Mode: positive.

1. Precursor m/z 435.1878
strong (>30%): 205.0973 [C11H13N2O2+] 188.0706 [C11H10NO2+]
medium (5-30%): 306.1449 [C15H20N3O4+ (C5H7NO3 lost)] 213.0877 203.1029 [C8H15N2O4+] 185.0920 [C8H13N2O3+] 159.0915 [C10H11N2+] 158.0807 [C7H12NO3+] 146.0599 [C9H8NO+] 140.0706 [C7H10NO2+] 84.0441 [C4H6NO+] 74.0598 [C3H8NO+] 70.0648 [C4H8N+]
weak (<5%): 231.0975 187.0873 167.0818 120.0804 102.0546
Result: Likely formula C20H26N4O7 ([M+H]+, ion C20H27N4O7+). Retention 192 s.
Structure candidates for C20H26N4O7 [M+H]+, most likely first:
- 0.45 CC(O)C(NC(=O)C(N)CCC(=O)O)C(=O)NC(Cc1c[nH]c2ccccc12)C(=O)O
- 0.55 other

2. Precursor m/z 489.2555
strong (>30%): 243.1340 [C11H19N2O4+] 215.1391 [C10H19N2O3+] 86.0962 [C5H12N+]
medium (5-30%): 358.1620 247.1291 [C10H19N2O5+] 213.1240 [C10H17N2O3+] 201.1237 [C9H17N2O3+] 132.1018 [C6H14NO2+] 102.0552 [C4H8NO2+] 72.0805 [C4H10N+] 70.0650 [C4H8N+]
weak (<5%): 259.0939 231.0973 [C9H15N2O5+] 229.1186 [C10H17N2O4+] 227.0673 225.1240 84.0443 69.0697 [C5H9+]
Result: Likely formula C21H36N4O9 ([M+H]+, ion C21H37N4O9+). Retention 201 s.

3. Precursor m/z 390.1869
strong (>30%): 198.1126 [C10H16NO3+ (C6H12N2O5 lost)] 132.1018 [C6H14NO2+] 86.0961 [C5H12N+]
medium (5-30%): 261.1446 [C11H21N2O5+ (C5H7NO3 lost)] 244.1181 [C11H18NO5+ (C5H10N2O3 lost)] 243.1129 [C14H15N2O2+ (C2H13NO6 lost)] 174.0769 170.1172 [C9H16NO2+] 156.0653 [C7H10NO3+] 141.1021 [C7H13N2O+] 130.0500 [C5H8NO3+] 102.0551 [C4H8NO2+] 84.0442 [C4H6NO+] 72.0806 [C4H10N+] 70.0648 [C4H8N+] 69.0700 [C5H9+]
weak (<5%): 128.0708 [C6H10NO2+] 84.0806 [C5H10N+]
Result: Likely formula C16H27N3O8 ([M+H]+, ion C16H28N3O8+). Retention 198 s.
Structure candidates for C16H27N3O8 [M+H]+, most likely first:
- 0.19 CC(C)CC(NC(=O)CCC(NC(=O)CCC(N)C(=O)O)C(=O)O)C(=O)O (in silico)
- 0.81 other

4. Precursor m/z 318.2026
strong (>30%): 159.1127 [C7H15N2O2+ (C7H13NO3 lost)] 86.0962 [C5H12N+] 72.0805 [C4H10N+]
medium (5-30%): 173.1285 [C8H17N2O2+ (C6H11NO3 lost)] 114.0913 [C6H12NO+] 87.0550 [C3H7N2O+] 70.0650 [C4H8N+] 60.0442 [C2H6NO+]
weak (<5%): 247.8788 219.7462 205.1161 187.1073 [C8H15N2O3+ (C6H13NO2 lost)] 132.1015 [C6H14NO2+ (C8H14N2O3 lost)] 120.0805 96.0796 72.9456
Result: Likely formula C14H27N3O5 ([M+H]+, ion C14H28N3O5+). Likely class: Carboxylic acids and derivatives. Retention 192 s.
Structure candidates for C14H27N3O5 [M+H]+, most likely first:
- 0.12 Ser-Val-Leu, CC(C)CC(NC(=O)C(NC(=O)C(N)CO)C(C)C)C(=O)O
- 0.06 Ser-Leu-Val, CC(C)CC(NC(=O)C(N)CO)C(=O)NC(C(=O)O)C(C)C
- 0.04 Ser-Val-Ile, CCC(C)C(NC(=O)C(NC(=O)C(N)CO)C(C)C)C(=O)O
- 0.78 other

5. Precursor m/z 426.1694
strong (>30%): 279.1019 [C18H15O3+ (CH13N3O3S lost)] 150.0583 [C5H12NO2S+] 120.0806 [C8H10N+]
medium (5-30%): 426.1715 [C19H28N3O6S+ (precursor)] 277.1196 216.0691 [C9H14NO3S+] 168.0655 [C8H10NO3+] 133.0317 [C5H9O2S+] 130.0497 [C5H8NO3+] 104.0526 [C4H10NS+]
weak (<5%): 332.1626 295.1303 262.0752 186.0920 131.0492 [C9H7O+] 122.0599 84.0442 [C4H6NO+]
Result: Likely formula C19H27N3O6S ([M+H]+, ion C19H28N3O6S+). Retention 199 s.
Structure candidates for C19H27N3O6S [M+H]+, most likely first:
- 0.22 CSCCC(NC(=O)CCC(NC(=O)C(N)Cc1ccccc1)C(=O)O)C(=O)O (in silico)
- 0.04 Phe-Glu-Met, CSCCC(NC(=O)C(CCC(=O)O)NC(=O)C(N)Cc1ccccc1)C(=O)O
- 0.74 other

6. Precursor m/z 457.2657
strong (>30%): 215.1391 [C10H19N2O3+] 70.0648 [C4H8N+]
medium (5-30%): 86.0960 [C5H12N+]
weak (<5%): 370.0125 282.0637 254.9688 244.0931 [C9H14N3O5+] 130.9614 129.1020 116.0705 104.1302 92.0535
Result: Likely formula C21H36N4O7 ([M+H]+, ion C21H37N4O7+). Likely class: Polypeptides. Retention 189 s.
Structure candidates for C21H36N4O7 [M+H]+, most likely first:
- 0.07 CCC(C)C(NC(=O)C(N)CCC(=O)O)C(=O)N1CCCC1C(=O)NC(C(=O)O)C(C)C (in silico)
- 0.04 CC(C)CC(NC(=O)C(N)CCC(=O)O)C(=O)N1CCCC1C(=O)NC(C(=O)O)C(C)C (in silico)
- 0.89 other

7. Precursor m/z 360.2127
strong (>30%): 261.1445 [C11H21N2O5+ (C5H9NO lost)] 132.1017 [C6H14NO2+] 86.0961 [C5H12N+] 72.0805 [C4H10N+]
medium (5-30%): 247.1293 [C10H19N2O5+ (C6H11NO lost)] 244.1182 [C11H18NO5+ (C5H12N2O lost)] 201.1232 [C9H17N2O3+ (C7H13NO3 lost)] 198.1122 [C10H16NO3+ (C6H14N2O3 lost)] 183.1130 [C9H15N2O2+ (C7H15NO4 lost)] 130.0498 [C5H8NO3+] 84.0441 [C4H6NO+] 70.0649 [C4H8N+] 69.0697 [C5H9+]
weak (<5%): 229.1179 170.1174 146.0979 128.1067 [C7H14NO+] 120.0808
Result: Likely formula C16H29N3O6 ([M+H]+, ion C16H30N3O6+). Retention 184 s.

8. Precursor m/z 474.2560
strong (>30%): 357.1769 [C15H25N4O6+ (C5H11NO2 lost)] 244.0926 [C9H14N3O5+] 231.1703 [C11H23N2O3+] 226.0821 [C9H12N3O4+] 216.0978 [C8H14N3O4+] 102.0545 [C4H8NO2+] 86.0960 [C5H12N+]
medium (5-30%): 199.0708 [C8H11N2O4+] 198.0868 [C8H12N3O3+] 187.1074 [C8H15N2O3+] 185.0555 [C7H9N2O4+] 181.0606 [C8H9N2O3+] 171.0761 [C7H11N2O3+] 157.0603 [C6H9N2O3+] 118.0858 [C5H12NO2+] 87.0549 [C3H7N2O+] 84.0440 [C4H6NO+] 70.0647 [C4H8N+]
Result: Likely formula C20H35N5O8 ([M+H]+, ion C20H36N5O8+). Retention 185 s.
Structure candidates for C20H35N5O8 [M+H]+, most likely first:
- 0.10 CC(C)CC(NC(=O)C(CCC(=O)O)NC(=O)C(N)CC(N)=O)C(=O)NC(C(=O)O)C(C)C (in silico)
- 0.03 CCC(C)C(NC(=O)C(CCC(=O)O)NC(=O)C(N)CC(N)=O)C(=O)NC(C(=O)O)C(C)C (in silico)
- 0.87 other

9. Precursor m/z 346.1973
strong (>30%): 86.0962 [C5H12N+] 72.0805 [C4H10N+]
medium (5-30%): 247.1292 [C10H19N2O5+ (C5H9NO lost)] 215.1030 [C9H15N2O4+ (C6H13NO2 lost)] 201.1232 [C9H17N2O3+ (C6H11NO3 lost)] 187.1078 [C8H15N2O3+ (C7H13NO3 lost)] 169.0971 [C8H13N2O2+ (C7H15NO4 lost)] 132.1018 [C6H14NO2+] 88.0391 [C3H6NO2+]
weak (<5%): 229.1180 212.0919 183.1134 166.0867 143.1180 [C7H15N2O+] 142.0863 141.1023 [C7H13N2O+] 127.0864
Result: Likely formula C15H27N3O6 ([M+H]+, ion C15H28N3O6+). Retention 192 s.
Structure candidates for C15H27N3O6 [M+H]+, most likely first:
- 0.09 Val-Asp-Ile, CCC(C)C(NC(=O)C(CC(=O)O)NC(=O)C(N)C(C)C)C(=O)O
- 0.07 Val-Asp-Leu, CC(C)CC(NC(=O)C(CC(=O)O)NC(=O)C(N)C(C)C)C(=O)O
- 0.84 other

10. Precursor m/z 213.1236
strong (>30%): 70.0649 [C4H8N+ (C6H9NO3 lost)]
medium (5-30%): 116.0706 [C5H10NO2+ (C5H7NO lost)] 86.0962 [C5H12N+ (C5H5NO3 lost)] 84.0805 [C5H10N+ (C5H7NO3 lost)] 72.0806 [C4H10N+ (C6H7NO3 lost)]
weak (<5%): 119.9878 109.0747 98.0600 95.0854 87.9577 68.0491 55.0539 [C4H7+ (C6H10N2O3 lost)]
Result: Likely formula C10H16N2O3 ([M+H]+, ion C10H17N2O3+). Retention 193 s.
Structure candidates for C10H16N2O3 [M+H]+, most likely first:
- 0.35 Pro-Pro, O=C(O)C1CCCN1C(=O)C1CCCN1
- 0.65 other

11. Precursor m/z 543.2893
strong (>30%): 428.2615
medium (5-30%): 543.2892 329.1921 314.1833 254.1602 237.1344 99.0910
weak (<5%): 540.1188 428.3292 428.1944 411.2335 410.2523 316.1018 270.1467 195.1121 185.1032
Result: No confident match or formula. Retention 196 s.

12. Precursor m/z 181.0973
strong (>30%): 181.0972 [C9H13N2O2+ (precursor)] 135.0915 [C8H11N2+ (CH2O2 lost)] 125.0707 [C6H9N2O+ (C3H4O lost)] 70.0648 [C4H8N+ (C5H5NO2 lost)]
medium (5-30%): 163.0865 [C9H11N2O+ (H2O lost)] 153.1019 [C8H13N2O+ (CO lost)] 136.1119 136.0993 [C8H12N2+•] 122.0837 [C7H10N2+•] 116.9716 109.0758 [C6H9N2+ (C3H4O2 lost)] 98.9610 86.0960 84.0442 [C4H6NO+ (C5H7NO lost)] 80.0491 [C5H6N+ (C4H7NO2 lost)] 68.0491 [C4H6N+ (C5H7NO2 lost)] 57.9345 56.0493 [C3H6N+ (C6H7NO2 lost)]
Result: The ion is C9H13N2O2+. Retention 197 s.

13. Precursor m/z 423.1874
strong (>30%): 188.0744 187.0713 [C7H11N2O4+] 166.0863 [C9H12NO2+] 160.0798 159.0763 [C6H11N2O3+] 120.0806 [C8H10N+]
medium (5-30%): 303.1393 238.1271 237.1228 [C12H17N2O3+ (C7H10N2O4 lost)] 167.0898 141.0654 [C6H9N2O2+] 140.1655 130.0502 [C5H8NO3+] 86.0964 [C5H12N+] 84.0805 [C5H10N+] 84.0441 [C4H6NO+] 72.0806 [C4H10N+] 70.0649 [C4H8N+]
Result: Likely formula C19H26N4O7 ([M+H]+, ion C19H27N4O7+). Retention 186 s.
Structure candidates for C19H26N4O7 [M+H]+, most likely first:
- 0.12 CC(NC(=O)C(N)CC(=O)O)C(=O)NC(C)C(=O)NC(Cc1ccccc1)C(=O)O (in silico)
- 0.88 other

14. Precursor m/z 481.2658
strong (>30%): 233.1648 [C14H21N2O+] 221.1133 [C8H17N2O5+] 203.1024 [C8H15N2O4+] 120.0807 [C8H10N+] 86.0962 [C5H12N+] 74.0599 [C3H8NO+]
medium (5-30%): 362.2060 [C19H28N3O4+ (C4H9NO3 lost)] 261.1594 [C15H21N2O2+] 185.0922 [C8H13N2O3+] 159.0760 [C6H11N2O3+] 120.0653 [C4H10NO3+]
weak (<5%): 316.1870 215.1393 [C10H19N2O3+] 130.0498 102.0551 84.0443 70.0650 [C4H8N+] 69.0698
Result: Likely formula C23H36N4O7 ([M+H]+, ion C23H37N4O7+). Retention 194 s.
Structure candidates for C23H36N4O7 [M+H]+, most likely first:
- 0.13 CCC(C)C(NC(=O)C(N)Cc1ccccc1)C(=O)NC(C(=O)NC(C(=O)O)C(C)O)C(C)O (in silico)
- 0.87 other

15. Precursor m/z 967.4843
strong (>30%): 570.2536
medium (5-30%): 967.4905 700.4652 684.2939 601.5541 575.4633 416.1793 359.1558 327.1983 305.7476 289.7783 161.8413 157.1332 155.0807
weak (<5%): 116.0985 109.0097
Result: Unassigned. Retention 192 s.

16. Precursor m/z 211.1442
strong (>30%): 211.1443 [C11H19N2O2+ (precursor)] 97.0758 [C5H9N2+ (C6H10O2 lost)] 86.0961 [C5H12N+ (C6H7NO2 lost)] 70.0648 [C4H8N+ (C7H11NO2 lost)]
medium (5-30%): 193.1335 [C11H17N2O+ (H2O lost)] 138.1276 [C9H16N+ (C2H3NO2 lost)] 137.1072 [C8H13N2+ (C3H6O2 lost)] 123.0914 [C7H11N2+ (C4H8O2 lost)] 114.0912 [C6H12NO+ (C5H7NO lost)] 114.0547 [C5H8NO2+ (C6H11N lost)] 98.0598 [C5H8NO+ (C6H11NO lost)] 86.0597 [C4H8NO+ (C7H11NO lost)] 84.0804 [C5H10N+ (C6H9NO2 lost)] 82.0648 [C5H8N+ (C6H11NO2 lost)] 69.0696 [C5H9+ (C6H10N2O2 lost)]
weak (<5%): 187.9168 148.1118 [C10H14N+ (CH5NO2 lost)] 109.0760 [C6H9N2+ (C5H10O2 lost)]
Result: The ion is C11H19N2O2+. Retention 200 s.
Structure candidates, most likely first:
- 0.27 Cyclo(proline-leucine), CC(C)CC1NC(=O)C2CCCN2C1=O as [M+H]+
- 0.06 Pro-ile, CCC(C)C(NC(=O)C1CCCN1)C(=O)O as [M+H-H2O]+
- 0.67 other

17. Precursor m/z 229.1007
strong (>30%): 181.0972 [C9H13N2O2+ (CH4S lost)] 125.0707 [C6H9N2O+ (C4H8OS lost)] 70.0648 [C4H8N+ (C6H9NO2S lost)]
medium (5-30%): 154.9815 153.1022 [C8H13N2O+ (C2H4OS lost)] 86.0961 [C5H12N+ (C5H5NO2S lost)] 84.0441 [C4H6NO+ (C6H11NOS lost)]
weak (<5%): 142.9821 124.0754 116.0707 72.0808 56.0493
Result: The ion is C10H17N2O2S+. Likely class: Carboxylic acids and derivatives. Retention 185 s.

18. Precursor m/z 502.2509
strong (>30%): 229.1544 [C11H21N2O3+] 70.0648 [C4H8N+]
medium (5-30%): 344.1811 [C15H26N3O6+ (C6H10N2O3 lost)] 256.0925 [C10H14N3O5+] 185.0919 [C8H13N2O3+] 141.0656 [C6H9N2O2+]
weak (<5%): 213.0868 86.0961
Result: Likely formula C21H35N5O9 ([M+H]+, ion C21H36N5O9+). Retention 189 s.

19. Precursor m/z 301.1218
strong (>30%): 158.0631 [C7H12NOS+ (C6H9NO3 lost)] 124.0755 [C7H10NO+ (C6H11NO3S lost)]
medium (5-30%): 156.1383 [C9H18NO+ (C4H3NO3S lost)] 144.0664 98.0600 [C5H8NO+] 70.0649 [C4H8N+]
weak (<5%): 255.1158 [C12H19N2O2S+ (CH2O2 lost)] 72.0807 [C4H10N+]
Result: Likely formula C13H20N2O4S ([M+H]+, ion C13H21N2O4S+). Likely class: Carboxylic acids and derivatives. Retention 186 s.

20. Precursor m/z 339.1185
strong (>30%): 275.1032 [C14H15N2O4+ (CH2O2 + H2O lost)] 247.1080 [C13H15N2O3+ (C2H4O4 lost)]
medium (5-30%): 321.1083 [C15H17N2O6+ (H2O lost)] 293.1148 229.0965 [C13H13N2O2+ (C2H6O5 lost)] 209.0921 [C10H13N2O3+ (C5H6O4 lost)] 201.1017 [C12H13N2O+ (C3H6O6 lost)] 163.0873 146.0603 [C9H8NO+ (C6H11NO6 lost)] 118.0650 [C8H8N+] 86.0964 [C5H12N+]
weak (<5%): 85.0283 70.0650 [C4H8N+]
Result: Likely formula C15H18N2O7 ([M+H]+, ion C15H19N2O7+). Retention 188 s.

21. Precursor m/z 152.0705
strong (>30%): 110.0606 [C6H8NO+ (C2H2O lost)]
medium (5-30%): 111.0446 [C6H7O2+ (C2H3N lost)] 92.0499 [C6H6N+ (C2H4O2 lost)] 83.0494 82.0654 [C5H8N+ (C3H2O2 lost)] 65.0388 [C5H5+ (C3H5NO2 lost)]
Result: C8H9NO2, seen as [M+H]+. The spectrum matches Acetaminophen, CC(=O)Nc1ccc(O)cc1 (MSI level 2). Alternative with the same formula: 2-Acetamidophenol (CC(=O)Nc1ccccc1O). Retention 198 s.

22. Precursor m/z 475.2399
strong (>30%): 245.0770 [C9H13N2O6+] 231.1707 [C11H23N2O3+] 217.0820 [C8H13N2O5+] 86.0961 [C5H12N+] 72.0805 [C4H10N+]
medium (5-30%): 446.4096 344.1458 213.1238 [C10H17N2O3+] 201.1230 [C9H17N2O3+] 199.0700 118.0864 [C5H12NO2+] 102.0551 [C4H8NO2+] 84.0440 [C4H6NO+] 70.0650 [C4H8N+]
Result: Likely formula C20H34N4O9 ([M+H]+, ion C20H35N4O9+). Likely class: Polypeptides. Retention 198 s.

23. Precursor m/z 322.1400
strong (>30%): 322.1396 [C15H20N3O5+ (precursor)] 276.1346 [C14H18N3O3+ (CH2O2 lost)] 258.1241 [C14H16N3O2+ (CH2O2 + H2O lost)] 230.1292 [C13H16N3O+ (C2H4O4 lost)] 147.0917 [C9H11N2+ (C6H9NO5 lost)] 70.0649 [C4H8N+]
medium (5-30%): 304.1327 195.1130 [C10H15N2O2+ (C5H5NO3 lost)] 193.0970 [C10H13N2O2+ (C5H7NO3 lost)] 149.1079 [C9H13N2+ (C6H7NO5 lost)] 135.0911 [C8H11N2+ (C7H9NO5 lost)] 134.0962 [C9H12N+ (C6H8N2O5 lost)] 131.0727 121.0760 [C7H9N2+] 120.0809 [C8H10N+] 86.0960 [C5H12N+] 84.0807 [C5H10N+] 84.0439 [C4H6NO+]
Result: Likely formula C15H19N3O5 ([M+H]+, ion C15H20N3O5+). Retention 193 s.

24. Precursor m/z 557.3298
strong (>30%): 343.1972 [C15H27N4O5+] 226.1188 [C10H16N3O3+]
medium (5-30%): 326.1704 [C15H24N3O5+] 246.1441 [C10H20N3O4+] 229.1185 228.1349 198.1229 [C9H16N3O2+] 187.1444 [C9H19N2O2+] 115.0864 [C5H11N2O+]
weak (<5%): 491.5182 444.2458 317.0970 215.1380 156.0368 142.1222 [C8H16NO+] 101.0714 93.0862 86.0962 [C5H12N+]
Result: Likely formula C25H44N6O8 ([M+H]+, ion C25H45N6O8+). Likely class: Polypeptides. Retention 191 s.

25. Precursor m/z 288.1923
strong (>30%): 129.1020 [C6H13N2O+ (C7H13NO3 lost)] 72.0805 [C4H10N+]
medium (5-30%): 143.1183 [C7H15N2O+ (C6H11NO3 lost)] 132.1021 [C6H14NO2+ (C7H12N2O2 lost)] 114.0983 86.0962 [C5H12N+] 70.0649 [C4H8N+]
Result: Likely formula C13H25N3O4 ([M+H]+, ion C13H26N3O4+). Retention 196 s.
Structure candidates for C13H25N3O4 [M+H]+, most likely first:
- 0.36 Val-Gly-Ile, CCC(C)C(NC(=O)CNC(=O)C(N)C(C)C)C(=O)O
- 0.09 Val-Gly-Leu, CC(C)CC(NC(=O)CNC(=O)C(N)C(C)C)C(=O)O
- 0.55 other

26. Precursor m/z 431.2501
strong (>30%): 300.1562 [C15H24O6+•] 198.1123 [C10H16NO3+] 126.0911 [C7H12NO+] 86.0961 [C5H12N+] 84.0805 [C5H10N+]
medium (5-30%): 431.2503 [C19H35N4O7+ (precursor)] 413.2404 [C19H33N4O6+ (H2O lost)] 282.1454 258.1455 240.1341 [C11H18N3O3+ (C8H17NO4 lost)] 197.1286 [C10H17N2O2+] 189.1235 [C8H17N2O3+] 142.0500 [C6H8NO3+] 132.1019 [C6H14NO2+] 129.1020 [C6H13N2O+] 86.0598 [C4H8NO+] 84.0440 [C4H6NO+] 70.0648 [C4H8N+]
Result: Likely formula C19H34N4O7 ([M+H]+, ion C19H35N4O7+). Retention 194 s.

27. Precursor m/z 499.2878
strong (>30%): 327.2032 228.1347 [C10H18N3O3+] 200.1392 [C9H18N3O2+] 173.0921 [C7H13N2O3+] 72.0805 [C4H10N+]
medium (5-30%): 310.1769 309.1928 272.1605 [C12H22N3O4+] 268.1659 [C13H22N3O3+] 183.1131 [C9H15N2O2+] 155.1176 [C8H15N2O+] 141.1024 [C7H13N2O+] 86.0960 [C5H12N+] 70.0649 [C4H8N+]
weak (<5%): 457.4248 98.9237
Result: Likely formula C22H38N6O7 ([M+H]+, ion C22H39N6O7+). Retention 200 s.

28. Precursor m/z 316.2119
strong (>30%): 102.0911 [C5H12NO+]
medium (5-30%): 123.1166 [C9H15+ (C7H15NO5 lost)] 115.0388 [C5H7O3+] 86.0962 [C5H12N+] 81.0696 [C6H9+] 62.0598 [C2H8NO+]
weak (<5%): 316.2126 [C16H30NO5+ (precursor)] 199.1807 128.1068 [C7H14NO+ (C9H16O4 lost)] 84.0805 [C5H10N+]
Result: Likely formula C16H29NO5 ([M+H]+, ion C16H30NO5+). Retention 185 s.
Structure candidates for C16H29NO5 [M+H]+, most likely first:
- 0.10 COC(=O)CCC(=O)OCCN1C(C)(C)CC(O)CC1(C)C
- 0.04 CC1(C)CC(OC(=O)CCCC(=O)O)CC(C)(C)N1CCO (in silico)
- 0.04 COC(=O)CCC(=O)OC1CC(C)(C)N(CCO)C(C)(C)C1 (in silico)
- 0.82 other

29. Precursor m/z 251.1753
strong (>30%): 152.1068 [C9H14NO+ (C5H9NO lost)] 117.0697 [C9H9+ (C5H14N2O2 lost)] 91.0539 [C7H7+ (C7H16N2O2 lost)] 72.0805 [C4H10N+ (C10H13NO2 lost)]
medium (5-30%): 163.0872 [C9H11N2O+ (C5H12O lost)] 134.0961 [C9H12N+ (C5H11NO2 lost)] 110.0711 55.0540 [C4H7+ (C10H16N2O2 lost)]
weak (<5%): 167.0851 156.9936 85.0646 [C5H9O+ (C9H14N2O lost)] 84.0803
Result: Likely formula C14H22N2O2 ([M+H]+, ion C14H23N2O2+). Likely class: Carboxylic acids and derivatives. Retention 185 s.

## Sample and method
Organism: Amycolatopsis japonicum
Instrument: Orbitrap ID-X
Preparation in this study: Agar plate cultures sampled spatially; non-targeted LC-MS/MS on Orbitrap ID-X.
Sample metadata: setting: agar plate
Dataset: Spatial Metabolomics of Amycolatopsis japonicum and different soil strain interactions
